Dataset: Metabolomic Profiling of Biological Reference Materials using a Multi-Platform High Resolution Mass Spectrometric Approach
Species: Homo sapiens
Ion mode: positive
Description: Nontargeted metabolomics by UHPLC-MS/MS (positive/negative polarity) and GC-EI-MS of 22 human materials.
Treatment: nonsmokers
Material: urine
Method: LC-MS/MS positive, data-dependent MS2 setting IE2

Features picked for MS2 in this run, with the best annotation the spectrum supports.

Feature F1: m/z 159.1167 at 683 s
55.054 4 C4H7+
91.054 7 C7H7+ (C5H8 lost)
105.070 3
115.054 3
117.070 83 C9H9+ (C3H6 lost)
131.085 12 C10H11+ (C2H4 lost)
131.118 3
144.093 3
159.117 100 C12H15+ (precursor)
Composition C12H15+; not identified further. May be an in-source fragment.

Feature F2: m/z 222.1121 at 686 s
58.065 83 C3H8N+
60.045 15 C2H6NO+
91.054 71 C7H7+
104.070 100 C4H10NO2+
117.070 21 C9H9+
119.085 13 C9H11+
134.096 16 C9H12N+ (C3H4O3 lost)
149.023 21 C8H5O3+ (C4H11N lost)
162.136 24
176.107 22 C11H14NO+ (CH2O2 lost)
180.102 25 C10H14NO2+ (C2H2O lost)
181.072 19
204.146 15
222.112 59 C12H16NO3+ (precursor)
C12H16NO3+; most likely C12H15NO3 as [M+H]+. No structure assigned. Class: Carboxylic acids and derivatives.

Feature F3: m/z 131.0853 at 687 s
71.929 2
71.940 2
85.048 2
88.004 3
88.076 4
89.940 2
91.054 23 C7H7+ (C3H4 lost)
97.009 3
103.054 20 C8H7+ (C2H4 lost)
107.950 2
116.062 6 C9H8+•
125.961 8
129.070 4
131.085 100 C10H11+ (precursor)
Composition C10H11+; not identified further.

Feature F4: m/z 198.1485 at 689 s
69.070 16 C5H9+
81.070 7 C6H9+
93.070 8 C7H9+
95.085 6 C7H11+
97.065 11 C6H9O+
107.085 9 C8H11+ (C3H9NO2 lost)
111.117 7 C8H15+ (C3H5NO2 lost)
135.117 45 C10H15+ (CH5NO2 lost)
152.143 38 C10H18N+ (CH2O2 lost)
153.127 25 C10H17O+ (CH3NO lost)
163.112 6 C11H15O+ (H2O + NH3 lost)
170.154 17 C10H20NO+ (CO lost)
180.138 6 C11H18NO+ (H2O lost)
198.149 100 C11H20NO2+ (precursor)
Composition C11H20NO2+; not identified further.

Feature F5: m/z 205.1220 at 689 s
107.049 11 C7H7O+ (C6H10O lost)
117.070 11 C9H9+ (C4H8O2 lost)
135.080 21 C9H11O+ (C4H6O lost)
145.065 10 C10H9O+ (C3H8O lost)
145.101 18 C11H13+ (C2H4O2 lost)
149.023 10
159.080 11 C11H11O+ (C2H6O lost)
159.117 69 C12H15+ (CH2O2 lost)
163.075 88 C10H11O2+ (C3H6 lost)
177.091 14 C11H13O2+ (C2H4 lost)
177.127 10 C12H17O+ (CO lost)
187.111 19 C13H15O+ (H2O lost)
187.148 17
205.122 100 C13H17O2+ (precursor)
Composition C13H17O2+; not identified further.

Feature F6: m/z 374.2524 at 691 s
60.081 10 C3H10N+
85.028 22 C4H5O2+
144.101 3 C7H14NO2+
149.132 5 C11H17+
159.117 1
167.143 6 C11H19O+
177.127 1
195.137 1
213.148 2 C12H21O3+
231.159 32 C12H23O4+
269.174 6 C15H25O4+
297.169 5 C16H25O5+ (C3H11NO lost)
315.179 9 C16H27O6+ (C3H9N lost)
374.253 100 C19H36NO6+ (precursor)
acylcarnitine; CAR 12:1;O2; C19H35NO6; [M+H]+.

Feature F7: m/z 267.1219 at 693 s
55.018 4 C3H3O+
101.023 11 C4H5O3+
149.096 27 C10H13O+
163.111 3 C11H15O+
165.055 2 C9H9O3+
189.091 6 C12H13O2+ (C2H6O3 lost)
203.106 27 C13H15O2+ (CH2O2 + H2O lost)
207.101 7 C12H15O3+ (C2H4O2 lost)
211.060 6 C10H11O5+ (C4H8 lost)
221.116 18 C13H17O3+ (CH2O2 lost)
223.133 2 C13H19O3+ (CO2 lost)
231.101 26 C14H15O3+ (2 H2O lost)
249.112 17 C14H17O4+ (H2O lost)
267.121 100 C14H19O5+ (precursor)
Ion formula probably C14H19O5+.

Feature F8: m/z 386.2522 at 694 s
60.081 10 C3H10N+
81.070 3 C6H9+
85.028 22 C4H5O2+
95.085 3 C7H11+
137.133 2 C10H17+
144.102 3 C7H14NO2+
161.132 11 C12H17+
179.143 13 C12H19O+
189.127 3 C13H17O+
207.138 5 C13H19O2+
281.174 7 C16H25O4+
309.169 3 C17H25O5+ (C3H11NO lost)
327.179 4 C17H27O6+ (C3H9N lost)
386.253 100 C20H36NO6+ (precursor)
CAR 13:2;O2, C20H35NO6, [M+H]+; acylcarnitine by its class-specific fragments. The places of the oxygens and of any double bond are not determined.

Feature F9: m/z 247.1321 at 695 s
81.070 5 C6H9+
109.065 6 C7H9O+
151.039 16 C8H7O3+ (C7H12 lost)
151.075 81 C9H11O2+ (C6H8O lost)
187.112 6 C13H15O+ (C2H4O2 lost)
189.091 7 C12H13O2+ (C3H6O lost)
191.106 9 C12H15O2+ (C3H4O lost)
201.091 13 C13H13O2+ (C2H6O lost)
201.127 8 C14H17O+ (CH2O2 lost)
203.106 65 C13H15O2+ (C2H4O lost)
205.122 11 C13H17O2+ (C2H2O lost)
229.087 23
229.122 81 C15H17O2+ (H2O lost)
247.132 100 C15H19O3+ (precursor)
Composition C15H19O3+; not identified further. Class: Benzopyrans.

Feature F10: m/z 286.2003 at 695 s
60.081 16 C3H10N+
85.028 100 C4H5O2+
86.096 3
97.101 4
125.096 4
227.127 25 C12H19O4+ (C3H9N lost)
286.201 95 C15H28NO4+ (precursor)
Composition C15H28NO4+; not identified further. Class: Fatty Acyls.

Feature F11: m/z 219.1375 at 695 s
81.070 2 C6H9+
109.101 2 C8H13+
117.069 3 C9H9+
131.085 4 C10H11+ (C4H8O2 lost)
135.080 3 C9H11O+ (C5H8O lost)
145.101 4 C11H13+ (C3H6O2 lost)
149.096 35 C10H13O+ (C4H6O lost)
159.117 12 C12H15+ (C2H4O2 lost)
173.132 11 C13H17+ (CH2O2 lost)
183.117 4 C14H15+ (2 H2O lost)
191.143 5 C13H19O+ (CO lost)
201.127 19 C14H17O+ (H2O lost)
201.163 6
219.138 100 C14H19O2+ (precursor)
Composition C14H19O2+; not identified further.

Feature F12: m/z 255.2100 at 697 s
81.070 2 C6H9+
95.085 3 C7H11+
107.085 2 C8H11+
109.101 3 C8H13+
121.100 2 C9H13+
133.101 2 C10H13+
135.116 2 C10H15+
145.101 5 C11H13+
147.117 11 C11H15+
159.117 11 C12H15+ (C7H12 lost)
161.132 3 C12H17+ (C7H10 lost)
173.132 7 C13H17+ (C6H10 lost)
199.148 2 C15H19+ (C4H8 lost)
255.210 100 C19H27+ (precursor)
Composition C19H27+; not identified further. Class: Steroids and steroid derivatives.

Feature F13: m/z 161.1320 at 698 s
67.054 3 C5H7+ (C7H10 lost)
69.070 4 C5H9+ (C7H8 lost)
79.054 3 C6H7+ (C6H10 lost)
81.070 6 C6H9+ (C6H8 lost)
91.054 16 C7H7+ (C5H10 lost)
93.070 3 C7H9+ (C5H8 lost)
105.034 10
105.070 30 C8H9+ (C4H8 lost)
115.054 3
117.069 4 C9H9+ (C3H8 lost)
119.085 36 C9H11+ (C3H6 lost)
133.065 16
133.101 25 C10H13+ (C2H4 lost)
161.132 100 C12H17+ (precursor)
Composition C12H17+; not identified further.

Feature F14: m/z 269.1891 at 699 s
67.054 6 C5H7+
81.070 23 C6H9+
97.064 6 C6H9O+
145.101 7 C11H13+
149.096 6 C10H13O+
157.102 7 C12H13+
159.116 10 C12H15+
173.132 7 C13H17+ (C6H8O lost)
185.133 6 C14H17+ (C5H8O lost)
203.142 7 C14H19O+ (C5H6 lost)
205.123 6
251.125 7
251.179 27 C19H23+ (H2O lost)
269.189 100 C19H25O+ (precursor)
Composition C19H25O+; not identified further.

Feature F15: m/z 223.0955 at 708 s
93.070 9 C7H9+
95.085 13 C7H11+
99.080 7 C6H11O+
107.085 10 C8H11+
109.101 11 C8H13+
121.101 9 C9H13+
163.075 20 C10H11O2+ (C2H4O2 lost)
163.148 12
165.054 100 C9H9O3+ (C3H6O lost)
181.050 11 C9H9O4+ (C3H6 lost)
181.085 54 C10H13O3+ (C2H2O lost)
205.086 20 C12H13O3+ (H2O lost)
205.158 16
223.095 23 C12H15O4+ (precursor)
Composition C12H15O4+; not identified further.

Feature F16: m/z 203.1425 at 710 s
105.070 6 C8H9+ (C6H10O lost)
117.070 5 C9H9+ (C5H10O lost)
119.085 6 C9H11+ (C5H8O lost)
129.070 5 C10H9+ (C4H10O lost)
133.101 9 C10H13+ (C4H6O lost)
143.085 5 C11H11+ (C3H8O lost)
147.080 6 C10H11O+ (C4H8 lost)
147.116 9 C11H15+ (C3H4O lost)
157.101 5 C12H13+ (C2H6O lost)
159.116 14 C12H15+ (C2H4O lost)
161.095 5 C11H13O+ (C3H6 lost)
175.075 6
185.131 8 C14H17+ (H2O lost)
203.143 100 C14H19O+ (precursor)
Composition C14H19O+; not identified further.

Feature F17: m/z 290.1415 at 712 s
67.054 19 C5H7+
77.005 23 C2H5OS+
81.070 49 C6H9+
88.039 10 C3H6NO2+
94.032 38 C2H8NOS+
123.117 100 C9H15+
132.011 10 C4H6NO2S+
151.112 19 C10H15O+
155.089 16 C9H15S+
169.122 20 C10H17O2+
201.094 9 C10H17O2S+ (C3H7NO2 lost)
244.136 40 C12H22NO2S+ (CH2O2 lost)
272.131 31 C13H22NO3S+ (H2O lost)
290.142 25 C13H24NO4S+ (precursor)
C13H24NO4S+; most likely C13H23NO4S as [M+H]+. No structure assigned. Class: Carboxylic acids and derivatives.

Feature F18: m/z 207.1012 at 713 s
105.070 7 C8H9+
119.086 8 C9H11+ (C3H4O3 lost)
123.044 27 C7H7O2+ (C5H8O lost)
133.101 5 C10H13+ (C2H2O3 lost)
147.080 16 C10H11O+ (C2H4O2 lost)
147.117 13
161.096 13 C11H13O+ (CH2O2 lost)
161.132 8
165.054 78 C9H9O3+ (C3H6 lost)
165.091 39 C10H13O2+ (C2H2O lost)
171.116 5
189.091 10 C12H13O2+ (H2O lost)
189.127 13
207.101 100 C12H15O3+ (precursor)
Composition C12H15O3+; not identified further.

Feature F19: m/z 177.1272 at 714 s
79.054 5 C6H7+ (C6H10O lost)
91.054 6 C7H7+ (C5H10O lost)
93.070 13 C7H9+ (C5H8O lost)
107.085 12 C8H11+ (C4H6O lost)
117.070 8 C9H9+ (C3H8O lost)
121.101 8 C9H13+ (C3H4O lost)
131.085 12 C10H11+ (C2H6O lost)
133.101 14 C10H13+ (C2H4O lost)
135.080 9 C9H11O+ (C3H6 lost)
135.117 12 C10H15+ (C2H2O lost)
149.096 7 C10H13O+ (C2H4 lost)
149.132 10 C11H17+ (CO lost)
159.117 16 C12H15+ (H2O lost)
177.127 100 C12H17O+ (precursor)
Composition C12H17O+; not identified further. May be an in-source fragment.

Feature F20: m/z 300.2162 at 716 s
60.081 13 C3H10N+
69.070 3
85.028 93 C4H5O2+
111.117 5 C8H15+
139.112 11 C9H15O+
144.102 3
241.143 30 C13H21O4+ (C3H9N lost)
300.216 100 C16H30NO4+ (precursor)
CAR 9:1, C16H29NO4, [M+H]+; acylcarnitine by its class-specific fragments.
